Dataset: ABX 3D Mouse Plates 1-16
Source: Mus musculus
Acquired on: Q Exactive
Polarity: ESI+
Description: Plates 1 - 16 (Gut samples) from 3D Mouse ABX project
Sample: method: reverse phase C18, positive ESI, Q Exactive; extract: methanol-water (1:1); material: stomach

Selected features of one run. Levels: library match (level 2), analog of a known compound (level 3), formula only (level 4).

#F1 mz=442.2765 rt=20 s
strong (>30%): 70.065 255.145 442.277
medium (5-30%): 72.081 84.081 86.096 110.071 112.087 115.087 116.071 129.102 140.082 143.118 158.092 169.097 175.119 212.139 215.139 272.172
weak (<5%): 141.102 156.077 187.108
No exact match. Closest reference: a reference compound, CCC(C)C(N)C(=O)N1CCCC1C(=O)NC(CCCN=C(N)N)C(=O)O ([M+H]+ 385.2558), shifted by +57.0215 (+C2H3NO). (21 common, 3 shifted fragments) Ion C19H36N7O5+, neutral C19H35N7O5. The scaffold is a hypothesis.
Fragment ions: m/z 442.277 C19H36N7O5+ precursor | m/z 272.172 C11H22N5O3+ | m/z 255.145 C11H19N4O3+ | m/z 215.139 C10H19N2O3+ | m/z 212.139 C10H18N3O2+ | m/z 175.119 C6H15N4O2+ | m/z 169.097 C8H13N2O2+ | m/z 158.092 C6H12N3O2+ | m/z 143.118 C7H15N2O+ | m/z 141.102 C7H13N2O+ | m/z 140.082 C6H10N3O+ | m/z 116.071 C5H10NO2+ | m/z 115.087 C5H11N2O+ | m/z 112.087 C5H10N3+ | m/z 110.071 C5H8N3+ | m/z 86.096 C5H12N+ | m/z 84.081 C5H10N+ | m/z 72.081 C4H10N+ | m/z 70.065 C4H8N+

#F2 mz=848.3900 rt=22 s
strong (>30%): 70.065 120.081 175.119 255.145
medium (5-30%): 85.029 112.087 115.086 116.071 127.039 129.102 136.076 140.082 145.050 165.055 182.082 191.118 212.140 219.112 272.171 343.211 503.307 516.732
Ion C36H54N11O13+, likely [M+H]+ of C36H53N11O13; structure open.
Fragment ions: m/z 272.171 C9H20N8O2+• | m/z 255.145 C11H19N4O3+ | m/z 219.112 C10H13N5O+• | m/z 212.140 C10H18N3O2+ | m/z 191.118 C11H15N2O+ | m/z 182.082 C9H12NO3+ | m/z 175.119 C6H15N4O2+ | m/z 165.055 C9H9O3+ | m/z 145.050 C6H9O4+ | m/z 140.082 C6H10N3O+ | m/z 136.076 C8H10NO+ | m/z 127.039 C6H7O3+ | m/z 120.081 C8H10N+ | m/z 116.071 C5H10NO2+ | m/z 115.086 C5H11N2O+ | m/z 112.087 C5H10N3+ | m/z 85.029 C4H5O2+ | m/z 70.065 C4H8N+

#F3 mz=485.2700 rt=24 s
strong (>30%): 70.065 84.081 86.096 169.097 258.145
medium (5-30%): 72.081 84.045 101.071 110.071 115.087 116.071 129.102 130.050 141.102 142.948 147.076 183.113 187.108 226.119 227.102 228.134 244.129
The ion is C21H37N6O7+. Likely class: Polypeptides.
Fragment ions: m/z 258.145 C11H20N3O4+ | m/z 244.129 C10H18N3O4+ | m/z 228.134 C10H18N3O3+ | m/z 226.119 C10H16N3O3+ | m/z 187.108 C8H15N2O3+ | m/z 183.113 C9H15N2O2+ | m/z 169.097 C8H13N2O2+ | m/z 147.076 C5H11N2O3+ | m/z 141.102 C7H13N2O+ | m/z 130.050 C5H8NO3+ | m/z 116.071 C5H10NO2+ | m/z 115.087 C5H11N2O+ | m/z 110.071 C5H8N3+ | m/z 101.071 C4H9N2O+ | m/z 86.096 C5H12N+ | m/z 84.081 C5H10N+ | m/z 84.045 C4H6NO+ | m/z 72.081 C4H10N+ | m/z 70.065 C4H8N+

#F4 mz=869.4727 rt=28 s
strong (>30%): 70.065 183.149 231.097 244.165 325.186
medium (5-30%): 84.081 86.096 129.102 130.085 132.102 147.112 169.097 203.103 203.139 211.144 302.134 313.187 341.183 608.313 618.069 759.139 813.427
Ion C38H65N10O13+, likely [M+H]+ of C38H64N10O13; structure open.
Fragment ions: m/z 341.183 C16H21N8O+ | m/z 313.187 C14H25N4O4+ | m/z 302.134 C12H20N3O6+ | m/z 231.097 C9H15N2O5+ | m/z 211.144 C11H19N2O2+ | m/z 203.139 C9H19N2O3+ | m/z 203.103 C8H15N2O4+ | m/z 183.149 C10H19N2O+ | m/z 169.097 C8H13N2O2+ | m/z 147.112 C6H15N2O2+ | m/z 132.102 C6H14NO2+ | m/z 130.085 C6H12NO2+ | m/z 86.096 C5H12N+ | m/z 84.081 C5H10N+ | m/z 70.065 C4H8N+
Possible structures for C38H64N10O13 [M+H]+ (probability): CC(C)CC(NC(=O)C1CCCN1C(=O)C(C)NC(=O)C(CCC(=O)O)NC(=O)C(N)C(C)O)C(=O)NC(CC(N)=O)C(=O)N1CCCC1C(=O)NC(CCCCN)C(=O)O 0.25 | CCC(C)C(NC(=O)C1CCCN1C(=O)C(C)NC(=O)C(CCC(=O)O)NC(=O)C(N)C(C)O)C(=O)NC(CC(N)=O)C(=O)N1CCCC1C(=O)NC(CCCCN)C(=O)O (in silico) 0.03 | not listed 0.72

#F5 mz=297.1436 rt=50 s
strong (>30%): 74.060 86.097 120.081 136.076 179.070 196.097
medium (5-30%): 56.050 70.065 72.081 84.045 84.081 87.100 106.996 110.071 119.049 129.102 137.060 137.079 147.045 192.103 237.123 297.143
Ion C14H21N2O5+, likely [M+H]+ of C14H20N2O5; structure open. Likely class: Carboxylic acids and derivatives.
Fragment ions: m/z 297.143 C14H21N2O5+ precursor | m/z 237.123 C12H17N2O3+ (C2H4O2 lost) | m/z 196.097 C10H14NO3+ | m/z 192.103 C11H14NO2+ | m/z 179.070 C10H11O3+ | m/z 147.045 C9H7O2+ | m/z 137.060 C8H9O2+ | m/z 136.076 C8H10NO+ | m/z 120.081 C8H10N+ | m/z 119.049 C8H7O+ | m/z 86.097 C5H12N+ | m/z 84.081 C5H10N+ | m/z 84.045 C4H6NO+ | m/z 74.060 C3H8NO+ | m/z 72.081 C4H10N+ | m/z 70.065 C4H8N+ | m/z 56.050 C3H6N+
Possible structures for C14H20N2O5 [M+H]+ (probability): COC(=O)C(Cc1ccc(O)cc1)NC(=O)C(N)C(C)O (in silico) 0.22 | not listed 0.78

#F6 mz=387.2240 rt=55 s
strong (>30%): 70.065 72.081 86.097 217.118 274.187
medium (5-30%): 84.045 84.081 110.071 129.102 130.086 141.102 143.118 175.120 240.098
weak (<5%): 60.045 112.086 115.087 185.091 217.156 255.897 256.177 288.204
Ion C17H31N4O6+, likely [M+H]+ of C17H30N4O6; structure open.
Fragment ions: m/z 240.098 C10H14N3O4+ | m/z 217.118 C9H17N2O4+ | m/z 175.120 C6H15N4O2+ | m/z 143.118 C7H15N2O+ | m/z 141.102 C7H13N2O+ | m/z 130.086 C6H12NO2+ | m/z 112.086 C5H10N3+ | m/z 110.071 C5H8N3+ | m/z 86.097 C5H12N+ | m/z 84.081 C5H10N+ | m/z 84.045 C4H6NO+ | m/z 72.081 C4H10N+ | m/z 70.065 C4H8N+ | m/z 60.045 C2H6NO+

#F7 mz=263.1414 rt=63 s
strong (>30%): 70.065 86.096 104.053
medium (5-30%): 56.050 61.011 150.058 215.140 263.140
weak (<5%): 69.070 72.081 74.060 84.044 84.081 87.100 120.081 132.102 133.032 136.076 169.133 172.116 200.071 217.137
Ion C11H23N2O3S+, likely [M+H]+ of C11H22N2O3S; structure open.
Fragment ions: m/z 263.140 C11H23N2O3S+ precursor | m/z 215.140 C10H19N2O3+ (CH4S lost) | m/z 150.058 C5H12NO2S+ | m/z 132.102 C6H14NO2+ | m/z 104.053 C4H10NS+ | m/z 86.096 C5H12N+ | m/z 74.060 C3H8NO+ | m/z 70.065 C4H8N+ | m/z 61.011 C2H5S+ | m/z 56.050 C3H6N+
Possible structures for C11H22N2O3S [M+H]+ (probability): methionylisoleucine, CCC(C)C(NC(=O)C(N)CCSC)C(=O)O 0.42 | not listed 0.58

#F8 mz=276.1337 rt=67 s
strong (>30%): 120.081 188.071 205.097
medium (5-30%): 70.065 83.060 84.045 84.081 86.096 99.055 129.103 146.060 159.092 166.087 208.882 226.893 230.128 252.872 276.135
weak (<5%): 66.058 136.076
Level 3: related to the [M+H]+ ion of H-phe-trp-oh, NC(Cc1ccccc1)C(=O)NC(Cc1c[nH]c2ccccc12)C(=O)O, with -C6H4 (-76.0313 Da). (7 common, 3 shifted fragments) Formula C14H17N3O3, [M+H]+. The formula is firmer than the structure.
Fragment ions: m/z 276.135 C14H18N3O3+ precursor | m/z 230.128 C13H16N3O+ (CH2O2 lost) | m/z 205.097 C11H13N2O2+ (C3H5NO lost) | m/z 188.071 C11H10NO2+ (C3H8N2O lost) | m/z 166.087 C9H12NO2+ | m/z 159.092 C10H11N2+ | m/z 146.060 C9H8NO+ | m/z 120.081 C8H10N+ | m/z 99.055 C4H7N2O+ | m/z 86.096 C5H12N+ | m/z 84.081 C5H10N+ | m/z 84.045 C4H6NO+ | m/z 83.060 C4H7N2+ | m/z 70.065 C4H8N+

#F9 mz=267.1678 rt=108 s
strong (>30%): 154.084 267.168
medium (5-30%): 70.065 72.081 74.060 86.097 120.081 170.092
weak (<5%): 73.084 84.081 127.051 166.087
Ion C12H24N2NaO3+, likely [M+Na]+ of C12H24N2O3; structure open. Likely class: Carboxylic acids and derivatives.
Fragment ions: m/z 267.168 C12H24N2NaO3+ precursor | m/z 166.087 C9H12NO2+ | m/z 154.084 C6H13NNaO2+ | m/z 120.081 C8H10N+ | m/z 86.097 C5H12N+ | m/z 84.081 C5H10N+ | m/z 74.060 C3H8NO+ | m/z 72.081 C4H10N+ | m/z 70.065 C4H8N+
Possible structures for C12H24N2O3 [M+Na]+ (probability): Leucylleucine, CC(C)CC(N)C(=O)NC(CC(C)C)C(=O)O 0.21 | Isoleucylisoleucine, CCC(C)C(N)C(=O)NC(C(=O)O)C(C)CC 0.09 | H-Ile-Leu-OH, CCC(C)C(N)C(=O)NC(CC(C)C)C(=O)O 0.07 | H-Leu-Ile-OH, CCC(C)C(NC(=O)C(N)CC(C)C)C(=O)O 0.05 | not listed 0.58

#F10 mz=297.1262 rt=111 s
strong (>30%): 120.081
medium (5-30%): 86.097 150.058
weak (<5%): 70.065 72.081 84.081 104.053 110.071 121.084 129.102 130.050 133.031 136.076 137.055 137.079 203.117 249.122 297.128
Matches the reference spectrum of H-Phe-Met-OH. Formula C14H20N2O3S, ion [M+H]+, structure OC(=O)C(CCSC)NC(=O)C(N)Cc1ccccc1.
Fragment ions: m/z 297.128 C14H21N2O3S+ precursor | m/z 203.117 C12H15N2O+ (C2H6O2S lost) | m/z 150.058 C5H12NO2S+ (*NC(CCSC)C(=O)O) | m/z 136.076 C8H10NO+ | m/z 133.031 C5H9O2S+ (*C(CCSC)C(=O)O) | m/z 130.050 C5H8NO3+ | m/z 120.081 C8H10N+ phenylalanine immonium | m/z 104.053 C4H10NS+ | m/z 86.097 C5H12N+ | m/z 84.081 C5H10N+ | m/z 72.081 C4H10N+ | m/z 70.065 C4H8N+

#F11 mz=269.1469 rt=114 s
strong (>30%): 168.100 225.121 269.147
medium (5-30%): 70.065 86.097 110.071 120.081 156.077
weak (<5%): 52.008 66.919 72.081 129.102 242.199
Ion C11H22N2NaO4+, likely [M+Na]+ of C11H22N2O4; structure open.
Fragment ions: m/z 269.147 C11H22N2NaO4+ precursor | m/z 225.121 C9H18N2NaO3+ (C2H4O lost) | m/z 168.100 C7H15NNaO2+ | m/z 120.081 C8H10N+ | m/z 86.097 C5H12N+ | m/z 72.081 C4H10N+ | m/z 70.065 C4H8N+

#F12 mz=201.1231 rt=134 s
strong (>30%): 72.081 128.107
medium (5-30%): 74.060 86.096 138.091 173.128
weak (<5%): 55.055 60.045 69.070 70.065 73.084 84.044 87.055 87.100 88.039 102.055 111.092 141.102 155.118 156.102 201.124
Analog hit: ValylIsoleucine | CCC(C)C(NC(=O)C(N)C(C)C)C(=O)O | [M+H]+ | delta -30.0470 | -C2H6. (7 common, 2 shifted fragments) That gives C9H16N2O3 ([M+H]+). Treat the relationship as a lead only.
Fragment ions: m/z 201.124 C9H17N2O3+ precursor | m/z 155.118 C8H15N2O+ (CH2O2 lost) | m/z 102.055 C4H8NO2+ (C5H9NO lost) | m/z 86.096 C5H12N+ | m/z 74.060 C3H8NO+ | m/z 72.081 C4H10N+ | m/z 70.065 C4H8N+ | m/z 55.055 C4H7+

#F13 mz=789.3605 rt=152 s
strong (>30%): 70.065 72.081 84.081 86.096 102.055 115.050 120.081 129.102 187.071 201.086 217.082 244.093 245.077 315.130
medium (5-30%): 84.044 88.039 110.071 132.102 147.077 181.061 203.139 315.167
The ion is C32H53N8O15+.
Fragment ions: m/z 315.130 C12H19N4O6+ | m/z 245.077 C9H13N2O6+ | m/z 244.093 C9H14N3O5+ | m/z 217.082 C8H13N2O5+ | m/z 203.139 C9H19N2O3+ | m/z 201.086 C8H13N2O4+ | m/z 187.071 C7H11N2O4+ | m/z 181.061 C8H9N2O3+ | m/z 147.077 C5H11N2O3+ | m/z 132.102 C6H14NO2+ | m/z 120.081 C8H10N+ | m/z 115.050 C4H7N2O2+ | m/z 110.071 C5H8N3+ | m/z 102.055 C4H8NO2+ | m/z 88.039 C3H6NO2+ | m/z 86.096 C5H12N+ | m/z 84.081 C5H10N+ | m/z 84.044 C4H6NO+ | m/z 72.081 C4H10N+ | m/z 70.065 C4H8N+

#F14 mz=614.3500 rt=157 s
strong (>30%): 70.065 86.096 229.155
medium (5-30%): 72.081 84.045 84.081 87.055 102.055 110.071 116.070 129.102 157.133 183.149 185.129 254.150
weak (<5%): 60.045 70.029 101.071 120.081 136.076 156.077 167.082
The ion is C27H48N7O9+.
Fragment ions: m/z 254.150 C12H20N3O3+ | m/z 229.155 C11H21N2O3+ | m/z 185.129 C9H17N2O2+ | m/z 183.149 C10H19N2O+ | m/z 157.133 C8H17N2O+ | m/z 116.070 C5H10NO2+ | m/z 110.071 C5H8N3+ | m/z 102.055 C4H8NO2+ | m/z 87.055 C3H7N2O+ | m/z 86.096 C5H12N+ | m/z 84.081 C5H10N+ | m/z 84.045 C4H6NO+ | m/z 72.081 C4H10N+ | m/z 70.065 C4H8N+

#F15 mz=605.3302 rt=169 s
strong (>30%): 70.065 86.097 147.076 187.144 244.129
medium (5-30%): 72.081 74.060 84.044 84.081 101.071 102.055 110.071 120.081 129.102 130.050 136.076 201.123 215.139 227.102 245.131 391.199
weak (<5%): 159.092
Ion C29H45N6O8+, likely [M+H]+ of C29H44N6O8; structure open.
Fragment ions: m/z 391.199 C19H27N4O5+ | m/z 244.129 C10H18N3O4+ | m/z 227.102 C10H15N2O4+ | m/z 215.139 C10H19N2O3+ | m/z 201.123 C9H17N2O3+ | m/z 187.144 C9H19N2O2+ | m/z 159.092 C10H11N2+ | m/z 147.076 C5H11N2O3+ | m/z 136.076 C8H10NO+ | m/z 130.050 C5H8NO3+ | m/z 120.081 C8H10N+ | m/z 110.071 C5H8N3+ | m/z 102.055 C4H8NO2+ | m/z 101.071 C4H9N2O+ | m/z 86.097 C5H12N+ | m/z 84.081 C5H10N+ | m/z 84.044 C4H6NO+ | m/z 74.060 C3H8NO+ | m/z 72.081 C4H10N+ | m/z 70.065 C4H8N+

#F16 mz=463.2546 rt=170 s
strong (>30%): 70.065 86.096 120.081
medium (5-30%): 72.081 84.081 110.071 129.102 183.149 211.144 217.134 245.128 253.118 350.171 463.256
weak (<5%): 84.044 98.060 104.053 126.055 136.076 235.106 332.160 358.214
Ion C23H35N4O6+, likely [M+H]+ of C23H34N4O6; structure open.
Fragment ions: m/z 463.256 C23H35N4O6+ precursor | m/z 350.171 C17H24N3O5+ | m/z 253.118 C12H17N2O4+ | m/z 245.128 C14H17N2O2+ | m/z 217.134 C13H17N2O+ | m/z 211.144 C11H19N2O2+ | m/z 183.149 C10H19N2O+ | m/z 120.081 C8H10N+ | m/z 110.071 C5H8N3+ | m/z 86.096 C5H12N+ | m/z 84.081 C5H10N+ | m/z 84.044 C4H6NO+ | m/z 72.081 C4H10N+ | m/z 70.065 C4H8N+
Possible structures for C23H34N4O6 [M+H]+ (probability): CCC(C)C(N)C(=O)N1CCCC1C(=O)NC(Cc1ccccc1)C(=O)NC(CO)C(=O)O (in silico) 0.17 | CC(C)CC(N)C(=O)N1CCCC1C(=O)NC(Cc1ccccc1)C(=O)NC(CO)C(=O)O (in silico) 0.04 | CCC(C)C(NC(=O)C1CCCN1C(=O)C(N)Cc1ccccc1)C(=O)NC(CO)C(=O)O 0.03 | not listed 0.76

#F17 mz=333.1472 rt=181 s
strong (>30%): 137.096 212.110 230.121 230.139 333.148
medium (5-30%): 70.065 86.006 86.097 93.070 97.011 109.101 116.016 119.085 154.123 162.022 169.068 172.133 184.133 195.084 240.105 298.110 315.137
Ion C14H25N2O5S+, likely [M+H]+ of C14H24N2O5S; structure open. Likely class: Carboxylic acids and derivatives.
Fragment ions: m/z 333.148 C14H25N2O5S+ precursor | m/z 315.137 C14H23N2O4S+ (H2O lost) | m/z 298.110 C14H20NO4S+ (H2O + NH3 lost) | m/z 240.105 C12H18NO2S+ (C2H7NO3 lost) | m/z 230.139 C11H20NO4+ | m/z 230.121 C11H20NO2S+ | m/z 212.110 C11H18NOS+ | m/z 195.084 C11H15OS+ | m/z 184.133 C10H18NO2+ | m/z 172.133 C9H18NO2+ | m/z 169.068 C9H13OS+ | m/z 162.022 C5H8NO3S+ | m/z 154.123 C9H16NO+ | m/z 137.096 C9H13O+ | m/z 119.085 C9H11+ | m/z 116.016 C4H6NOS+ | m/z 109.101 C8H13+ | m/z 97.011 C5H5S+ | m/z 93.070 C7H9+ | m/z 86.097 C5H12N+ | m/z 86.006 C3H4NS+ | m/z 70.065 C4H8N+
Possible structures for C14H24N2O5S [M+H]+ (probability): O=C(O)CCCCCCCC1NC(C(=O)NCC(=O)O)CS1 (in silico) 0.17 | not listed 0.83

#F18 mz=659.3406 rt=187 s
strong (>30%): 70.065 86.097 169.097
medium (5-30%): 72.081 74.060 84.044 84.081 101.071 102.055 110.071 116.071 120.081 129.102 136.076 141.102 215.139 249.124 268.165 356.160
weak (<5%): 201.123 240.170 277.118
Ion C32H47N6O9+, likely [M+H]+ of C32H46N6O9; structure open.
Fragment ions: m/z 356.160 C19H22N3O4+ | m/z 277.118 C14H17N2O4+ | m/z 268.165 C13H22N3O3+ | m/z 249.124 C13H17N2O3+ | m/z 240.170 C12H22N3O2+ | m/z 215.139 C10H19N2O3+ | m/z 201.123 C9H17N2O3+ | m/z 169.097 C8H13N2O2+ | m/z 141.102 C7H13N2O+ | m/z 136.076 C8H10NO+ | m/z 120.081 C8H10N+ | m/z 116.071 C5H10NO2+ | m/z 110.071 C5H8N3+ | m/z 102.055 C4H8NO2+ | m/z 101.071 C4H9N2O+ | m/z 86.097 C5H12N+ | m/z 84.081 C5H10N+ | m/z 84.044 C4H6NO+ | m/z 74.060 C3H8NO+ | m/z 72.081 C4H10N+ | m/z 70.065 C4H8N+

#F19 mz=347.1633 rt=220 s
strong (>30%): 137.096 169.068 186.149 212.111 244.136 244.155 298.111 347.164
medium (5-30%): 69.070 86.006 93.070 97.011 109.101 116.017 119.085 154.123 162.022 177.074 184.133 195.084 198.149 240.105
Level 4: C15H26N2O5S | [M+H]+.
Fragment ions: m/z 347.164 C15H27N2O5S+ precursor | m/z 298.111 C14H20NO4S+ (CH7NO lost) | m/z 244.155 C12H22NO4+ | m/z 244.136 C12H22NO2S+ | m/z 240.105 C12H18NO2S+ | m/z 212.111 C11H18NOS+ | m/z 198.149 C11H20NO2+ | m/z 195.084 C11H15OS+ | m/z 186.149 C10H20NO2+ | m/z 184.133 C10H18NO2+ | m/z 177.074 C11H13S+ | m/z 169.068 C9H13OS+ | m/z 162.022 C5H8NO3S+ | m/z 154.123 C9H16NO+ | m/z 137.096 C9H13O+ | m/z 119.085 C9H11+ | m/z 116.017 C4H6NOS+ | m/z 109.101 C8H13+ | m/z 97.011 C5H5S+ | m/z 93.070 C7H9+ | m/z 86.006 C3H4NS+ | m/z 69.070 C5H9+

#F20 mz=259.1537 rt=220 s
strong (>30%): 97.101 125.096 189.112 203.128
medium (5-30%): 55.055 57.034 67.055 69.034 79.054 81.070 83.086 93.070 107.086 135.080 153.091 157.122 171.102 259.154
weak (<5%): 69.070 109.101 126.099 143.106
Ion C13H23O5+, likely [M+H]+ of C13H22O5; structure open.
Fragment ions: m/z 259.154 C13H23O5+ precursor | m/z 203.128 C10H19O4+ (C3H4O lost) | m/z 189.112 C9H17O4+ (C4H6O lost) | m/z 171.102 C9H15O3+ (C4H8O2 lost) | m/z 157.122 C9H17O2+ | m/z 153.091 C9H13O2+ | m/z 135.080 C9H11O+ | m/z 125.096 C8H13O+ | m/z 109.101 C8H13+ | m/z 107.086 C8H11+ | m/z 97.101 C7H13+ | m/z 93.070 C7H9+ | m/z 83.086 C6H11+ | m/z 81.070 C6H9+ | m/z 79.054 C6H7+ | m/z 69.034 C4H5O+ | m/z 67.055 C5H7+ | m/z 57.034 C3H5O+ | m/z 55.055 C4H7+
Possible structures for C13H22O5 [M+H]+ (probability): COC(=O)CCCCCCCC(=O)OCC1CO1 (in silico) 0.05 | 9-[(3-methyloxiran-2-yl)methoxy]-9-oxononanoic acid, CC1OC1COC(=O)CCCCCCCC(=O)O 0.04 | 10-(oxiran-2-ylmethoxy)-10-oxodecanoic acid, O=C(O)CCCCCCCCC(=O)OCC1CO1 0.03 | not listed 0.88
